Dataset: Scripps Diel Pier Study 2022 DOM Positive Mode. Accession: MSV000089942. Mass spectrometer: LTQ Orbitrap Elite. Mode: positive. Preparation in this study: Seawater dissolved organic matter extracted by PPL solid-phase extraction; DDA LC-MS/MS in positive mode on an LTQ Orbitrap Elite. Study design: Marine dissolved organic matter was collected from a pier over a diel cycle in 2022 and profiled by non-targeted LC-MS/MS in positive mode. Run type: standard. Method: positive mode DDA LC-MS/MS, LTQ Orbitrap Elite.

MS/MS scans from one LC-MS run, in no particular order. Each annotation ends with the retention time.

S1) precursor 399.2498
above 40% of base peak | 199.0722 [C6H16O5P+]
10-40% | 299.1607 [C12H28O6P+]; 200.0756; 143.0098 [C2H8O5P+]; 101.0954 [C6H13O+]; 83.0850 [C6H11+]; 57.0694 [C4H9+]
below 10% | 243.0985 [C8H20O6P+]; 124.9992 [C2H6O4P+]; 98.9835 [H4O4P+]; 55.0538
S2) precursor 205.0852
above 40% of base peak | 187.1475; 187.1111; 177.1268; 159.1160; 149.1318; 145.1004; 135.1159; 131.0849 [C10H11+]; 121.1007 [C9H13+]
10-40% | 190.0762; 187.0745 [C12H11O2+]; 177.0899 [C11H13O2+]; 177.0534 [C10H9O3+]; 173.0965; 173.0584 [C11H9O2+]; 163.1475; 163.1108; 163.0749 [C10H11O2+]; 159.0801 [C11H11O+]; 149.0948 [C10H13O+]; 149.0597 [C9H9O2+]; 147.1157; 145.0639 [C10H9O+]; 135.0803 [C9H11O+]; 123.1164; 121.0643 [C8H9O+]; 117.0690 [C9H9+]; 109.1004; 107.0851 [C8H11+]; 105.0693 [C8H9+]; 95.0850
S3) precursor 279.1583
above 40% of base peak | 251.1996; 149.0226 [C8H5O3+]
10-40% | 261.2203; 261.1841; 209.1891; 151.1111 [C10H15O+]; 143.0697 [C7H11O3+]; 109.1006 [C8H13+]; 95.0849 [C7H11+]
below 10% | 251.1451; 247.1677; 243.2088; 243.1739; 235.2049; 233.1890; 215.1784; 205.1945; 205.1582 [C14H21O+]; 163.1480 [C12H19+]; 163.1111 [C11H15O+]; 161.1315 [C12H17+]; 159.1162 [C12H15+]; 149.1316 [C11H17+]; 149.0953 [C10H13O+]; 147.1163 [C11H15+]; 139.0746 [C8H11O2+]; 137.1322 [C10H17+]; 137.0952 [C9H13O+]; 135.1161 [C10H15+]; 133.1008 [C10H13+]; 125.0589 [C7H9O2+]; 123.1164 [C9H15+]; 121.1006 [C9H13+]; 107.0849 [C8H11+]; 107.0485 [C7H7O+]; 81.0693 [C6H9+]
S4) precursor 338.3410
above 40% of base peak | 338.3400 [precursor]; 303.3032 [C22H39+]
10-40% | 321.3136 [C22H41O+]; 163.1475 [C12H19+]; 149.1320 [C11H17+]; 142.1219 [C8H16NO+]; 135.1164 [C10H15+]; 128.1064 [C7H14NO+]; 121.1004 [C9H13+]; 114.0905 [C6H12NO+]; 111.1161 [C8H15+]; 109.1005 [C8H13+]; 97.1006 [C7H13+]; 95.0849 [C7H11+]; 83.0849 [C6H11+]; 81.0691 [C6H9+]
below 10% | 268.2627 [C17H34NO+]; 240.2322; 212.1992 [C13H26NO+]; 198.1855; 191.1792; 184.1688 [C11H22NO+]; 177.1633 [C13H21+]; 170.1524 [C10H20NO+]; 156.1378 [C9H18NO+]; 153.1274 [C10H17O+]; 139.1104 [C9H15O+]; 125.1321 [C9H17+]; 125.0952 [C8H13O+]; 123.1162 [C9H15+]; 111.0799 [C7H11O+]; 100.0751 [C5H10NO+]; 97.0646 [C6H9O+]; 85.1010 [C6H13+]; 71.0849 [C5H11+]; 69.0694 [C5H9+]
S5) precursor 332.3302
above 40% of base peak | 332.3303 [precursor]
10-40% | 240.2681 [C16H34N+]
below 10% | 241.2714; 92.0570; 91.0538 [C7H7+]; 58.0648 [C3H8N+]
S6) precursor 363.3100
above 40% of base peak | 133.0854; 89.0592
10-40% | 195.1222 [C8H19O5+]; 151.0960 [C6H15O4+]; 107.0697 [C4H11O3+]; 85.1007 [C6H13+]; 71.0851 [C5H11+]; 57.0695 [C4H9+]
below 10% | 335.2574; 177.1116; 130.0858; 90.0625
S7) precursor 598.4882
above 40% of base peak | 133.0854; 89.0592
10-40% | 177.1115; 85.1006 [C6H13+]; 71.0851 [C5H11+]
below 10% | 499.3764; 130.0860; 117.0904 [C6H13O2+]; 107.0697 [C4H11O3+]; 97.1005 [C7H13+]; 87.0435 [C4H7O2+]; 83.0850 [C6H11+]; 73.0645 [C4H9O+]; 57.0695 [C4H9+]
S8) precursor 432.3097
above 40% of base peak | 414.2987 [C26H40NO3+]
10-40% | 432.3088 [precursor]; 396.2878 [C26H38NO2+]; 291.2309 [C19H31O2+]; 273.2206 [C19H29O+]; 223.1682 [C14H23O2+]; 192.1375 [C12H18NO+]; 179.1422 [C12H19O+]
below 10% | 320.2555; 303.2299 [C20H31O2+]; 299.1976; 290.2104 [C18H28NO2+]; 285.2202 [C20H29O+]; 252.1947 [C15H26NO2+]; 235.1687 [C15H23O2+]; 231.1730 [C16H23O+]; 213.1626 [C16H21+]; 205.1582 [C14H21O+]; 193.1214 [C12H17O2+]; 189.1633 [C14H21+]; 187.1474 [C14H19+]; 165.1267 [C11H17O+]; 163.1113 [C11H15O+]; 151.1115 [C10H15O+]; 149.1318 [C11H17+]; 149.0954 [C10H13O+]; 147.1162 [C11H15+]; 147.0800 [C10H11O+]; 137.0950 [C9H13O+]; 127.0748 [C7H11O2+]; 121.1005 [C9H13+]; 109.1004 [C8H13+]
S9) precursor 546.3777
above 40% of base peak | 546.3759 [precursor]
below 10% | 529.3723 [C32H51NO5+•]; 528.3666 [C32H50NO5+]; 237.1514; 236.1480 [C10H22NO5+]; 144.1011 [C7H14NO2+]; 100.1111 [C6H14N+]; 60.9306
S10) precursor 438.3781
above 40% of base peak | 133.0854; 89.0592
10-40% | 239.1483 [C10H23O6+]; 177.1116; 151.0957 [C6H15O4+]; 107.0696 [C4H11O3+]; 85.1007 [C6H13+]; 71.0851 [C5H11+]
below 10% | 421.3543; 335.2590; 195.1224 [C8H19O5+]; 130.0857; 109.1007 [C8H13+]; 97.1007 [C7H13+]; 95.0849 [C7H11+]; 57.0695 [C4H9+]
S11) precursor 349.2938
above 40% of base peak | 133.0853; 89.0591
10-40% | 317.2101; 275.1996; 195.1220 [C8H19O5+]; 151.0959 [C6H15O4+]; 107.0697 [C4H11O3+]; 85.1006 [C6H13+]; 71.0851 [C5H11+]
below 10% | 331.2631; 321.2415; 289.2157; 177.1114; 130.0856; 57.0695 [C4H9+]

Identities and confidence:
S1 (399.2498): Neutral formula C18H39O7P ([M+H]+); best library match Tri(butoxyethyl)phosphate, SMILES CCCCOCCOP(=O)(OCCOCCCC)OCCOCCCC. Class: Organic phosphoric acids and derivatives. RT 581 s.
S2 (205.0852): Composition C12H13O3+; not identified further. Estimated probability 0.99. RT 588 s.
S3 (279.1583): Ion C16H23O4+, likely [M+H]+ of C16H22O4; structure open. RT 593 s.
S4 (338.3410): Ion C22H44NO+, likely [M+H]+ of C22H43NO; structure open. Class: Fatty Acyls. RT 657 s.
S5 (332.3302): [M]+ of C23H42N: Benzyl-dimethyl-tetradecylammonium, CCCCCCCCCCCCCC[N+](C)(C)Cc1ccccc1, or an isomer much like it. Class: Benzene and substituted derivatives. Estimated probability 0.96. RT 562 s.
Ranked candidates for C23H42N [M]+: 0.96 Benzyl-dimethyl-tetradecylammonium, CCCCCCCCCCCCCC[N+](C)(C)Cc1ccccc1 | 0.04 something else
S6 (363.3100): Tentative: 3,6,9,12-Tetraoxatetracosan-1-ol (C20H42O5, [M+H]+), CCCCCCCCCCCCOCCOCCOCCOCCO, or a close isomer. Branching and double-bond position are not determined by this spectrum. RT 616 s.
S7 (598.4882): Composition C31H68NO9+; not identified further. Class: Organooxygen compounds. Estimated probability 1.00. RT 660 s.
S8 (432.3097): Composition C26H42NO4+; not identified further. Estimated probability 0.99. RT 655 s.
S9 (546.3777): Fragments are those of a lyso-DGTS or lyso-DGTA betaine lipid. Mass fits LDGTS 22:6, C32H51NO6, as [M+H]+. RT 544 s.
S10 (438.3781): Ion C23H52NO6+, likely [M+NH4]+ of C23H48O6; structure open. Estimated probability 0.93. RT 634 s.
Ranked candidates for C23H48O6 [M+NH4]+: 0.22 2-[2-[2-[2-(2-tridecoxyethoxy)ethoxy]ethoxy]ethoxy]ethanol, CCCCCCCCCCCCCOCCOCCOCCOCCOCCO | 0.05 CCCCCCCCCCCC(C)OCCOCCOCCOCCOCCO (in silico) | 0.73 something else
S11 (349.2938): Ion C19H41O5+, likely [M+H]+ of C19H40O5; structure open. Class: Organooxygen compounds. RT 598 s.
Ranked candidates for C19H40O5 [M+H]+: 0.30 2-[2-[2-(2-undecoxyethoxy)ethoxy]ethoxy]ethanol, CCCCCCCCCCCOCCOCCOCCOCCO | 0.06 2-[2-[2-[2-(3-methyldecoxy)ethoxy]ethoxy]ethoxy]ethanol, CCCCCCCC(C)CCOCCOCCOCCOCCO | 0.05 2-[2-[2-[2-(2-methyldecoxy)ethoxy]ethoxy]ethoxy]ethanol, CCCCCCCCC(C)COCCOCCOCCOCCO | 0.04 2-[2-[2-[2-(9-methyldecoxy)ethoxy]ethoxy]ethoxy]ethanol, CC(C)CCCCCCCCOCCOCCOCCOCCO | 0.03 2-[2-[2-[2-(4-methyldecoxy)ethoxy]ethoxy]ethoxy]ethanol, CCCCCCC(C)CCCOCCOCCOCCOCCO | 0.52 something else
